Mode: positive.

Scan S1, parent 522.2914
57.034 (7) = C3H5O+
73.029 (11) = C3H5O2+
85.029 (23) = C4H5O2+
115.039 (12) = C5H7O3+
119.086 (10) = C9H11+
121.101 (12) = C9H13+
123.117 (7) = C9H15+
133.050 (24) = C5H9O4+
133.101 (19) = C10H13+
147.065 (21) = C6H11O4+
147.117 (19) = C11H15+
159.117 (8) = C12H15+
173.133 (24) = C13H17+
175.148 (100) = C13H19+
185.132 (10) = C14H17+
187.112 (7) = C13H15O+
187.149 (25) = C14H19+
189.163 (7)
193.159 (41) = C13H21O+
199.147 (10) = C15H19+
211.147 (11) = C16H19+
217.159 (13) = C15H21O+
229.160 (8) = C16H21O+
259.168 (8) = C17H23O2+
271.170 (37) = C18H23O2+
289.179 (53)
307.190 (85)
325.200 (24) = C18H29O5+
Call: Ion C24H44NO11+, likely [M+NH4]+ of C24H40O11; structure open. It comes off at 4.0 min.

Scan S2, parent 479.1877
57.034 (27) = C3H5O+
61.029 (13) = C2H5O2+
69.034 (15) = C4H5O+
73.029 (100) = C3H5O2+
85.029 (50) = C4H5O2+
87.045 (4) = C4H7O2+
91.040 (6)
97.029 (57) = C5H5O2+
99.045 (4) = C5H7O2+
109.029 (4) = C6H5O2+
115.039 (91) = C5H7O3+
127.039 (28) = C6H7O3+
132.066 (5) = C5H10NO3+
133.049 (28) = C5H9O4+
145.049 (57) = C6H9O4+
150.076 (23) = C5H12NO4+
163.060 (11) = C6H11O5+
180.088 (5)
223.061 (5) = C11H11O5+
234.077 (5) = C12H12NO4+
241.070 (12) = C11H13O6+
259.082 (6) = C11H15O7+
295.106 (5)
347.145 (5) = C14H23N2O8+
411.199 (9)
Call: Thalictricoside, C19H27NO12, [M+NH4]+, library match (level 2). SMILES O=[N+]([O-])CCc1ccc(OC2OC(COC3OCC(O)C(O)C3O)C(O)C(O)C2O)cc1 A positional isomer or stereoisomer could give the same spectrum. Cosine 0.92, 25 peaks. It comes off at 4.0 min.

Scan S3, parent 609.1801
71.050 (3) = C4H7O+
85.029 (5) = C4H5O2+
205.047 (9) = C9H10NaO4+
301.070 (17) = C16H13O6+
313.071 (9) = C17H13O6+
343.082 (5) = C18H15O7+
381.115 (5) = C16H22NaO9+
395.132 (5)
427.103 (2)
447.126 (49) = C20H24NaO10+
463.122 (28)
609.179 (100) = C26H34NaO15+ (precursor)
Call: Ion C26H34NaO15+, likely [M+Na]+ of C26H34O15; structure open. This ion alone may not settle the call. It comes off at 4.0 min.

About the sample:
Source: Peperomia obtusifolia
Acquired on: Orbitrap Fusion
Run details: setting: botanical garden, adult live plants; material: leaf
Project: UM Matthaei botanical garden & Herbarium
Keywords: Plant peptides
Accession: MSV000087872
